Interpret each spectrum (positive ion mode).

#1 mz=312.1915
m=70.065 i=100 C4H8N+; m=72.081 i=17 C4H10N+; m=84.045 i=10 C4H6NO+;
m=84.081 i=14 C5H10N+; m=86.097 i=14 C5H12N+; m=110.071 i=11 C5H8N3+;
m=116.071 i=29 C5H10NO2+; m=120.081 i=8 C8H10N+; m=129.102 i=10;
m=136.076 i=33 C8H10NO+; m=169.134 i=87 C9H17N2O+; m=197.128 i=41 C10H17N2O2+;
m=199.069 i=13; m=215.139 i=12 C10H19N2O3+ loss of C5H7NO
ID: Likely formula C15H25N3O4 ([M+H]+, ion C15H26N3O4+). Elutes at 41 s.
Ranked candidates for C15H25N3O4 [M+H]+: Pro-Val-Pro, CC(C)C(NC(=O)C1CCCN1)C(=O)N1CCCC1C(=O)O 30% | Val-pro-pro, CC(C)C(N)C(=O)N1CCCC1C(=O)N1CCCC1C(=O)O 12% | something else 58%

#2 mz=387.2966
m=70.065 i=8 C4H8N+; m=72.081 i=9 C4H10N+; m=84.045 i=3;
m=84.081 i=100 C5H10N+; m=86.097 i=8 C5H12N+; m=129.102 i=4;
m=129.139 i=15 C7H17N2+; m=167.155 i=3; m=183.149 i=23 C10H19N2O+;
m=211.143 i=5; m=228.207 i=12 C12H26N3O+; m=256.202 i=7 C13H26N3O2+;
m=274.212 i=16 C13H28N3O3+; m=387.298 i=69 C19H39N4O4+ (precursor)
ID: Likely formula C19H38N4O4 ([M+H]+, ion C19H39N4O4+). Class: Carboxylic acids and derivatives. Elutes at 41 s.

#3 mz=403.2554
m=70.065 i=33 C4H8N+; m=72.081 i=82 C4H10N+; m=84.045 i=18 C4H6NO+;
m=84.081 i=33 C5H10N+; m=86.097 i=100 C5H12N+; m=101.071 i=19 C4H9N2O+;
m=116.071 i=15 C5H10NO2+; m=129.102 i=35; m=147.113 i=13 C6H15N2O2+;
m=157.134 i=17 C8H17N2O+; m=171.149 i=15 C9H19N2O+; m=175.119 i=15 C6H15N4O2+;
m=199.144 i=17 C10H19N2O2+; m=200.103 i=18 C8H14N3O3+
ID: Likely formula C18H34N4O6 ([M+H]+, ion C18H35N4O6+). Elutes at 42 s.

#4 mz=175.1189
m=60.056 i=65; m=70.065 i=100 C4H8N+; m=72.081 i=10 C4H10N+;
m=91.054 i=8; m=112.087 i=7 C5H10N3+ loss of CH5NO2; m=116.071 i=68 C5H10NO2+ (*CCCC(N)C(=O)O);
m=130.098 i=25 C5H12N3O+ loss of CH3NO; m=148.113 i=4; m=157.108 i=4 C6H13N4O+ loss of H2O;
m=158.093 i=22 C6H12N3O2+ loss of NH3; m=175.119 i=76 C6H15N4O2+ (precursor)
ID: C6H14N4O2, seen as [M+H]+. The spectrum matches Arginine, N=C(N)NCCCC(N)C(=O)O (MSI level 2). (Organic acids and derivatives > Carboxylic acids and derivatives) May be an in-source fragment of scan 3. Elutes at 44 s.

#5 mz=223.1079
m=120.081 i=100 C8H10N+ phenylalanine immonium; m=121.084 i=3; m=166.086 i=49 C9H12NO2+ (*NC(Cc1ccccc1)C(=O)O);
m=177.102 i=15 C10H13N2O+ loss of CH2O2
ID: [M+H]+, C11H14N2O3, NCC(=O)NC(Cc1ccccc1)C(=O)O, Glycyl-L-phenylalanine [level 2]. Belongs to Organic acids and derivatives > Carboxylic acids and derivatives. Elutes at 45 s.

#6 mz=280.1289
m=70.066 i=41 C4H8N+; m=72.081 i=23 C4H10N+; m=84.081 i=26 C5H10N+;
m=86.097 i=29 C5H12N+; m=87.055 i=41 C3H7N2O+; m=104.107 i=24;
m=120.081 i=97 C8H10N+ phenylalanine immonium; m=166.086 i=32 C9H12NO2+ (*NC(Cc1ccccc1)C(=O)O); m=175.087 i=63 C10H11N2O+;
m=177.103 i=33 C10H13N2O+; m=200.071 i=100 C12H10NO2+ loss of CH8N2O2; m=221.019 i=40;
m=221.092 i=40 C11H13N2O3+ (*C(N)C(=O)NC(Cc1ccccc1)C(=O)O); m=246.076 i=53
ID: asparaginyl-phenylalanine, C13H17N3O4, [M+H]+, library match (level 2). SMILES NC(=O)CC(N)C(=O)NC(Cc1ccccc1)C(=O)O. Belongs to Organic acids and derivatives / Carboxylic acids and derivatives. Elutes at 46 s.

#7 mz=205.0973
m=84.081 i=3; m=118.065 i=11 C8H8N+ loss of C3H5NO2; m=120.081 i=37;
m=132.081 i=8 C9H10N+ loss of C2H3NO2; m=144.081 i=16 C10H10N+ loss of CH3NO2; m=146.060 i=92 C9H8NO+ loss of C2H5NO;
m=147.064 i=4; m=159.092 i=10 C10H11N2+ loss of CH2O2; m=170.060 i=6 C11H8NO+ loss of H2O + NH3;
m=177.103 i=3; m=188.071 i=100 C11H10NO2+ loss of NH3; m=189.074 i=5
ID: [M+H]+, C11H12N2O2, NC(Cc1c[nH]c2ccccc12)C(=O)O, Tryptophan [level 2] The spectrum does not separate it from O=C(O)CNCc1c[nH]c2ccccc12. (Indoles and derivatives). Elutes at 46 s.

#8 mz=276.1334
m=70.065 i=15 C4H8N+; m=72.081 i=7 C4H10N+; m=83.061 i=100 C4H7N2+;
m=84.045 i=20 C4H6NO+; m=84.081 i=31 C5H10N+; m=85.029 i=25 C4H5O2+;
m=86.097 i=22 C5H12N+; m=120.081 i=47 C8H10N+; m=129.102 i=24;
m=166.086 i=19 C9H12NO2+; m=230.129 i=14 C13H16N3O+ loss of CH2O2; m=231.114 i=6 C13H15N2O2+ loss of CH3NO;
m=258.145 i=6; m=276.134 i=58 C14H18N3O3+ (precursor)
ID: The ion is C14H18N3O3+. Class: Carboxylic acids and derivatives. Elutes at 47 s.

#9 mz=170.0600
m=70.066 i=2; m=72.081 i=10; m=86.096 i=2;
m=115.054 i=12 C9H7+ loss of C2HNO; m=142.065 i=20 C10H8N+ loss of CO; m=143.118 i=2;
m=160.076 i=1; m=170.060 i=100 C11H8NO+ (precursor)
ID: The ion is C11H8NO+. Elutes at 47 s.
Ranked candidates for C11H9NO2 [M+H-H2O]+: Indoleacrylic acid, O=C(O)C=Cc1c[nH]c2ccccc12 30% | 3-amino-2-naphthoic acid, Nc1cc2ccccc2cc1C(=O)O 12% | something else 58%

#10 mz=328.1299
m=70.065 i=48 C4H8N+; m=72.081 i=30 C4H10N+; m=74.060 i=10 C3H8NO+;
m=84.045 i=11 C4H6NO+; m=84.081 i=28 C5H10N+; m=86.097 i=30 C5H12N+;
m=110.071 i=18 C5H8N3+; m=116.071 i=5 C5H10NO2+; m=129.102 i=17;
m=156.077 i=9 C6H10N3O2+; m=172.040 i=32; m=183.113 i=5 C9H15N2O2+;
m=197.090 i=60 C7H14N2NaO3+; m=328.130 i=100 C12H23N3NaO4S+ (precursor)
ID: Likely formula C12H23N3O4S ([M+Na]+, ion C12H23N3NaO4S+). Elutes at 47 s.

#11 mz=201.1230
m=60.045 i=12 C2H6NO+; m=70.065 i=9 C4H8N+; m=72.081 i=36 C4H10N+;
m=74.060 i=11 C3H8NO+; m=84.045 i=14 C4H6NO+; m=86.097 i=100 C5H12N+;
m=87.100 i=11; m=101.071 i=14 C4H9N2O+; m=102.055 i=15 C4H8NO2+ loss of C5H9NO;
m=120.081 i=10 C8H10N+ loss of CH7NO3; m=128.107 i=13 C7H14NO+ loss of C2H3NO2; m=141.102 i=10 C7H13N2O+ loss of C2H4O2;
m=156.102 i=18 C8H14NO2+ loss of CH3NO; m=173.129 i=44 C8H17N2O2+ loss of CO
ID: Likely formula C9H16N2O3 ([M+H]+, ion C9H17N2O3+). Class: Carboxylic acids and derivatives. Elutes at 48 s.
Ranked candidates for C9H16N2O3 [M+H]+: Cyclo-(Ile-Ser), CCC(C)C1NC(=O)C(CO)NC1=O 29% | CC(C)CC1N=C(O)C(CO)N=C1O 19% | something else 52%

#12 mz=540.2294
m=70.065 i=7 C4H8N+; m=72.081 i=11 C4H10N+; m=110.071 i=4 C5H8N3+;
m=136.076 i=100 C8H10NO+; m=235.145 i=5 C13H19N2O2+; m=348.120 i=12 C16H18N3O6+
ID: Likely formula C23H33N5O10 ([M+H]+, ion C23H34N5O10+). Class: Polypeptides. Elutes at 53 s.

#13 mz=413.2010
m=70.065 i=92 C4H8N+; m=72.081 i=27 C4H10N+; m=84.045 i=13 C4H6NO+;
m=84.081 i=45 C5H10N+; m=86.097 i=51 C5H12N+; m=110.071 i=36 C5H8N3+;
m=120.081 i=12 C8H10N+; m=129.102 i=39; m=212.064 i=10 C6H11N3NaO4+;
m=215.139 i=9 C10H19N2O3+; m=256.091 i=62 C8H15N3NaO5+; m=300.117 i=72 C10H19N3NaO6+;
m=369.175 i=40 C14H26N4NaO6+ loss of C2H4O; m=413.201 i=100 C16H30N4NaO7+ (precursor)
ID: Likely formula C16H30N4O7 ([M+Na]+, ion C16H30N4NaO7+). Elutes at 55 s.

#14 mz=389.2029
m=70.065 i=22 C4H8N+; m=72.081 i=55 C4H10N+; m=84.045 i=33 C4H6NO+;
m=84.081 i=29 C5H10N+; m=86.097 i=100 C5H12N+; m=102.055 i=17 C4H8NO2+;
m=110.072 i=12 C5H8N3+; m=129.066 i=16 C5H9N2O2+; m=129.102 i=29;
m=132.102 i=35 C6H14NO2+; m=143.118 i=13 C7H15N2O+; m=201.123 i=16 C9H17N2O3+;
m=212.104 i=16 C9H14N3O3+; m=240.098 i=11 C10H14N3O4+
ID: Likely formula C16H28N4O7 ([M+H]+, ion C16H29N4O7+). Elutes at 55 s.
Ranked candidates for C16H28N4O7 [M+H]+: Gln-Glu-Ile, CCC(C)C(NC(=O)C(CCC(=O)O)NC(=O)C(N)CCC(N)=O)C(=O)O 6% | Glu-Gln-Ile, CCC(C)C(NC(=O)C(CCC(N)=O)NC(=O)C(N)CCC(=O)O)C(=O)O 4% | something else 90%

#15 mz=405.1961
m=70.065 i=47 C4H8N+; m=72.081 i=44 C4H10N+; m=74.060 i=17 C3H8NO+;
m=84.045 i=16 C4H6NO+; m=84.081 i=33 C5H10N+; m=86.097 i=100 C5H12N+;
m=129.102 i=36; m=132.102 i=22 C6H14NO2+; m=159.077 i=24 C6H11N2O3+;
m=159.113 i=17 C7H15N2O2+; m=187.108 i=16 C8H15N2O3+; m=201.124 i=22 C9H17N2O3+;
m=219.134 i=22 C9H19N2O4+; m=247.128 i=23 C10H19N2O5+
ID: Likely formula C16H28N4O8 ([M+H]+, ion C16H29N4O8+). Class: Polypeptides. Elutes at 56 s.

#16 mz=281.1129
m=86.097 i=5; m=88.039 i=34 C3H6NO2+; m=91.054 i=8 C7H7+ benzyl/tropylium;
m=120.081 i=100 C8H10N+ phenylalanine immonium; m=130.065 i=5 C9H8N+; m=131.049 i=5 C9H7O+;
m=166.086 i=74 C9H12NO2+ (*NC(Cc1ccccc1)C(=O)O); m=172.076 i=5 C11H10NO+; m=175.087 i=30 C10H11N2O+;
m=200.071 i=32 C12H10NO2+ loss of CH7NO3; m=221.092 i=12 C11H13N2O3+ (*C(N)C(=O)NC(Cc1ccccc1)C(=O)O); m=235.108 i=21 C12H15N2O3+ loss of CH2O2;
m=246.076 i=15 C13H12NO4+ loss of H2O + NH3; m=281.113 i=5 C13H17N2O5+ (precursor)
ID: Level 2: Asp-Phe | C13H16N2O5 | [M+H]+ | C(c1ccccc1)C(NC(=O)C(N)CC(=O)O)C(=O)O. (Organic acids and derivatives / Carboxylic acids and derivatives). Elutes at 57 s.

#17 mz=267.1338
m=56.050 i=10 C3H6N+; m=58.066 i=4 C3H8N+; m=70.065 i=7 C4H8N+;
m=74.060 i=100 C3H8NO+; m=84.045 i=6 C4H6NO+; m=84.081 i=7 C5H10N+;
m=86.097 i=7 C5H12N+; m=110.071 i=6; m=120.081 i=45 C8H10N+ phenylalanine immonium;
m=136.062 i=5; m=166.086 i=51 C9H12NO2+ (*NC(Cc1ccccc1)C(=O)O); m=221.128 i=8 C12H17N2O2+ loss of CH2O2;
m=249.124 i=3 C13H17N2O3+ loss of H2O; m=267.133 i=6 C13H19N2O4+ (precursor)
ID: [M+H]+, C13H18N2O4, C(N)(C(=O)NC(Cc1ccccc1)C(=O)O)C(C)O, H-Thr-Phe-OH [level 2]. Class: Organic acids and derivatives / Carboxylic acids and derivatives. Elutes at 57 s.

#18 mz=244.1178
m=69.070 i=16 C5H9+; m=70.065 i=23 C4H8N+; m=84.045 i=9 C4H6NO+;
m=84.081 i=13 C5H10N+; m=86.097 i=44 C5H12N+; m=129.102 i=10;
m=130.050 i=10 C5H8NO3+; m=142.050 i=51 C6H8NO3+; m=144.081 i=31 C10H10N+;
m=147.113 i=7; m=169.086 i=55 C9H13O3+ loss of C2H5NO2; m=170.060 i=11;
m=198.113 i=100 C10H16NO3+ loss of CH2O2; m=244.118 i=76 C11H18NO5+ (precursor)
ID: Likely formula C11H17NO5 ([M+H]+, ion C11H18NO5+). Class: Carboxylic acids and derivatives. Elutes at 58 s.

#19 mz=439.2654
m=70.065 i=54 C4H8N+; m=72.081 i=30 C4H10N+; m=84.045 i=19 C4H6NO+;
m=84.081 i=36 C5H10N+; m=86.097 i=54 C5H12N+; m=87.055 i=8 C3H7N2O+;
m=110.071 i=100 C5H8N3+; m=120.081 i=32 C8H10N+; m=129.102 i=30;
m=138.067 i=10 C6H8N3O+; m=178.134 i=29 C10H16N3+; m=223.156 i=100 C11H19N4O+;
m=251.150 i=43 C12H19N4O2+; m=367.196 i=10
ID: Likely formula C20H34N6O5 ([M+H]+, ion C20H35N6O5+). Class: Polypeptides. Elutes at 58 s.

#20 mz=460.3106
m=70.065 i=37 C4H8N+; m=72.081 i=35 C4H10N+; m=84.045 i=12 C4H6NO+;
m=84.081 i=40 C5H10N+; m=86.097 i=100 C5H12N+; m=87.055 i=11 C3H7N2O+;
m=129.102 i=59; m=130.086 i=9 C6H12NO2+; m=147.113 i=15 C6H15N2O2+;
m=173.129 i=21 C8H17N2O2+; m=199.181 i=12 C11H23N2O+; m=201.123 i=14 C9H17N2O3+;
m=217.082 i=9 C8H13N2O5+; m=234.109 i=9 C8H16N3O5+
ID: Likely formula C21H41N5O6 ([M+H]+, ion C21H42N5O6+). Class: Polypeptides. Elutes at 59 s.

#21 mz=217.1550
m=70.065 i=20 C4H8N+; m=72.081 i=16 C4H10N+; m=74.060 i=4;
m=84.044 i=11 C4H6NO+; m=84.081 i=3; m=86.097 i=100 C5H12N+;
m=88.039 i=3; m=104.071 i=3; m=120.081 i=4 C8H10N+ loss of C2H11NO3
ID: Likely formula C10H20N2O3 ([M+H]+, ion C10H21N2O3+). Class: Carboxylic acids and derivatives. Elutes at 65 s.

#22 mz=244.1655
m=70.065 i=100 C4H8N+; m=84.081 i=43 C5H10N+; m=85.028 i=9 C4H5O2+;
m=86.097 i=32 C5H12N+; m=102.091 i=14 C5H12NO+; m=129.102 i=37;
m=130.086 i=15 C6H12NO2+; m=142.050 i=24 C6H8NO3+; m=144.081 i=22 C10H10N+;
m=147.113 i=28 C6H15N2O2+ loss of C5H7NO; m=169.086 i=27 C9H13O3+ loss of C2H9N3; m=188.925 i=9;
m=198.113 i=45 C10H16NO3+ loss of CH6N2; m=244.166 i=19 C11H22N3O3+ (precursor)
ID: Likely formula C11H21N3O3 ([M+H]+, ion C11H22N3O3+). Class: Carboxylic acids and derivatives. Elutes at 68 s.
Ranked candidates for C11H21N3O3 [M+H]+: prolyllysine, NCCCCC(NC(=O)C1CCCN1)C(=O)O 39% | something else 61%

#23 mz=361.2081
m=70.065 i=16 C4H8N+; m=72.081 i=18 C4H10N+; m=74.060 i=15 C3H8NO+;
m=84.044 i=12 C4H6NO+; m=84.081 i=40 C5H10N+; m=86.097 i=100 C5H12N+;
m=129.102 i=82; m=140.071 i=11 C7H10NO2+; m=199.181 i=22 C11H23N2O+;
m=203.102 i=23 C8H15N2O4+; m=209.093 i=15; m=226.119 i=25 C10H16N3O3+;
m=231.097 i=16 C9H15N2O5+; m=361.210 i=17 C15H29N4O6+ (precursor)
ID: Best ion formula, uncertain: C15H29N4O6+. Elutes at 69 s.

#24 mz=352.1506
m=70.065 i=6 C4H8N+; m=72.081 i=11 C4H10N+; m=84.045 i=6 C4H6NO+;
m=84.081 i=7 C5H10N+; m=86.096 i=13 C5H12N+; m=110.071 i=4 C5H8N3+;
m=120.081 i=100 C8H10N+; m=121.084 i=4; m=129.102 i=5;
m=143.118 i=3; m=223.108 i=15 C11H15N2O3+
ID: Likely formula C16H21N3O6 ([M+H]+, ion C16H22N3O6+). Class: Carboxylic acids and derivatives. Elutes at 69 s.
Ranked candidates for C16H21N3O6 [M+H]+: NC(CCC(=O)NC(Cc1ccccc1)C(=O)NCC(=O)O)C(=O)O (in silico) 20% | Glu-Phe-Gly, NC(CCC(=O)O)C(=O)NC(Cc1ccccc1)C(=O)NCC(=O)O 4% | Gly-Phe-Glu, NCC(=O)NC(Cc1ccccc1)C(=O)NC(CCC(=O)O)C(=O)O 3% | something else 73%

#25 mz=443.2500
m=70.065 i=100 C4H8N+; m=72.081 i=75 C4H10N+; m=84.044 i=20 C4H6NO+;
m=84.081 i=35 C5H10N+; m=86.097 i=62 C5H12N+; m=110.071 i=19 C5H8N3+;
m=116.071 i=45 C5H10NO2+; m=129.102 i=30; m=136.076 i=40 C8H10NO+;
m=169.133 i=22 C9H17N2O+; m=171.149 i=64 C9H19N2O+; m=199.144 i=49 C10H19N2O2+;
m=215.139 i=28 C10H19N2O3+; m=227.103 i=60 C10H15N2O4+
ID: Likely formula C20H34N4O7 ([M+H]+, ion C20H35N4O7+). Class: Carboxylic acids and derivatives. Elutes at 70 s.
Ranked candidates for C20H34N4O7 [M+H]+: CC(C)C(N)C(=O)NC(C(=O)NC(CCC(=O)O)C(=O)N1CCCC1C(=O)O)C(C)C (in silico) 18% | something else 82%

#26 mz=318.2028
m=70.065 i=100 C4H8N+; m=72.081 i=87 C4H10N+; m=74.060 i=22 C3H8NO+;
m=84.045 i=17 C4H6NO+; m=84.081 i=50 C5H10N+; m=86.097 i=96 C5H12N+;
m=110.071 i=48 C5H8N3+; m=120.081 i=33 C8H10N+; m=128.107 i=22 C7H14NO+;
m=129.102 i=39; m=173.128 i=43 C8H17N2O2+; m=187.108 i=26 C8H15N2O3+;
m=201.123 i=35 C9H17N2O3+; m=219.134 i=21 C9H19N2O4+ loss of C5H9NO
ID: Likely formula C14H27N3O5 ([M+H]+, ion C14H28N3O5+). Elutes at 71 s.

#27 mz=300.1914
m=60.045 i=5 C2H6NO+; m=70.065 i=73 C4H8N+; m=72.081 i=65 C4H10N+;
m=84.045 i=8 C4H6NO+; m=84.081 i=20 C5H10N+; m=86.097 i=63 C5H12N+;
m=102.055 i=4; m=110.071 i=8 C5H8N3+; m=129.102 i=11;
m=141.102 i=25 C7H13N2O+; m=169.097 i=16 C8H13N2O2+; m=173.129 i=100 C8H17N2O2+;
m=201.123 i=33 C9H17N2O3+ loss of C5H9NO; m=229.154 i=20 C11H21N2O3+ loss of C3H5NO
ID: The ion is C14H26N3O4+. This ion alone may not settle the call. Elutes at 74 s.

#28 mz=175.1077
m=55.055 i=4; m=60.056 i=17; m=70.065 i=25 C4H8N+;
m=72.081 i=100 C4H10N+; m=116.071 i=17 C5H10NO2+ loss of C2H5NO; m=130.098 i=7;
m=146.060 i=4; m=158.093 i=5
ID: Likely formula C7H14N2O3 ([M+H]+, ion C7H15N2O3+). Class: Carboxylic acids and derivatives. Elutes at 76 s.
Ranked candidates for C7H14N2O3 [M+H]+: val-gly, CC(C)C(N)C(=O)NCC(=O)O 27% | Gly-Val, CC(C)C(NC(=O)CN)C(=O)O 14% | something else 59%

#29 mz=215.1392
m=70.065 i=100 C4H8N+; m=72.081 i=22 C4H10N+; m=74.060 i=8 C3H8NO+;
m=84.081 i=9 C5H10N+; m=84.960 i=3; m=86.097 i=27 C5H12N+;
m=87.100 i=3; m=101.071 i=3; m=157.026 i=15;
m=215.141 i=18 C10H19N2O3+ (precursor)
ID: Likely formula C10H18N2O3 ([M+H]+, ion C10H19N2O3+). Class: Carboxylic acids and derivatives. Elutes at 78 s.
Ranked candidates for C10H18N2O3 [M+H]+: H-Pro-Val-OH, CC(C)C(NC(=O)C1CCCN1)C(=O)O 50% | something else 50%

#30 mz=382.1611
m=60.045 i=29 C2H6NO+; m=70.065 i=88 C4H8N+; m=72.081 i=100 C4H10N+;
m=74.060 i=46 C3H8NO+; m=84.044 i=29 C4H6NO+; m=84.081 i=34 C5H10N+;
m=86.097 i=45 C5H12N+; m=110.071 i=34 C5H8N3+; m=120.081 i=72 C8H10N+;
m=129.102 i=28; m=166.086 i=55 C9H12NO2+; m=171.077 i=55 C7H11N2O3+;
m=189.087 i=95 C7H13N2O4+; m=217.082 i=54 C8H13N2O5+
ID: Likely formula C17H23N3O7 ([M+H]+, ion C17H24N3O7+). Elutes at 79 s.
Ranked candidates for C17H23N3O7 [M+H]+: Asp-Thr-Phe, CC(O)C(NC(=O)C(N)CC(=O)O)C(=O)NC(Cc1ccccc1)C(=O)O 9% | Ser-Glu-Phe, NC(CO)C(=O)NC(CCC(=O)O)C(=O)NC(Cc1ccccc1)C(=O)O 7% | Glu-Ser-Phe, NC(CCC(=O)O)C(=O)NC(CO)C(=O)NC(Cc1ccccc1)C(=O)O 4% | something else 80%

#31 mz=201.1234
m=60.045 i=18 C2H6NO+; m=70.065 i=4 C4H8N+; m=72.081 i=18 C4H10N+;
m=86.097 i=100 C5H12N+; m=87.055 i=13 C3H7N2O+; m=98.024 i=4 C4H4NO2+;
m=102.055 i=5 C4H8NO2+ loss of C5H9NO; m=128.107 i=18 C7H14NO+ loss of C2H3NO2; m=138.092 i=4 C8H12NO+ loss of CH5NO2;
m=141.102 i=18 C7H13N2O+ loss of C2H4O2; m=155.975 i=10; m=156.102 i=20 C8H14NO2+ loss of CH3NO;
m=173.129 i=43 C8H17N2O2+ loss of CO; m=201.123 i=6 C9H17N2O3+ (precursor)
ID: The ion is C9H17N2O3+. Class: Carboxylic acids and derivatives. Elutes at 81 s.

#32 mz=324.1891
m=70.065 i=20 C4H8N+; m=72.081 i=16 C4H10N+; m=74.060 i=23 C3H8NO+;
m=84.045 i=12 C4H6NO+; m=84.081 i=25 C5H10N+; m=86.096 i=40 C5H12N+;
m=110.071 i=13 C5H8N3+; m=120.081 i=28 C8H10N+; m=129.102 i=21;
m=131.082 i=12 C5H11N2O2+; m=159.077 i=10 C6H11N2O3+; m=166.086 i=19 C9H12NO2+;
m=223.108 i=10 C11H15N2O3+; m=324.189 i=100 C14H27N3NaO4+ (precursor)
ID: Likely formula C14H27N3O4 ([M+Na]+, ion C14H27N3NaO4+). This ion alone may not settle the call. Elutes at 81 s.

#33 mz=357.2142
m=70.066 i=100 C4H8N+; m=72.081 i=30 C4H10N+; m=84.044 i=13 C4H6NO+;
m=84.081 i=37 C5H10N+; m=86.097 i=56 C5H12N+; m=110.071 i=13 C5H8N3+;
m=115.087 i=6 C5H11N2O+; m=116.071 i=6 C5H10NO2+; m=129.102 i=45;
m=130.087 i=6 C6H12NO2+; m=155.082 i=6 C7H11N2O2+; m=226.119 i=14 C10H16N3O3+;
m=242.151 i=5 C11H20N3O3+; m=357.214 i=6 C16H29N4O5+ (precursor)
ID: Likely formula C16H28N4O5 ([M+H]+, ion C16H29N4O5+). Elutes at 82 s.

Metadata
Organism: Mus musculus
Instrument: Q Exactive
Sample: extract: methanol-water (1:1); method: reverse phase C18, positive ESI, Q Exactive; material: jejunum
Dataset: ABX 3D Mouse Plates 1-16
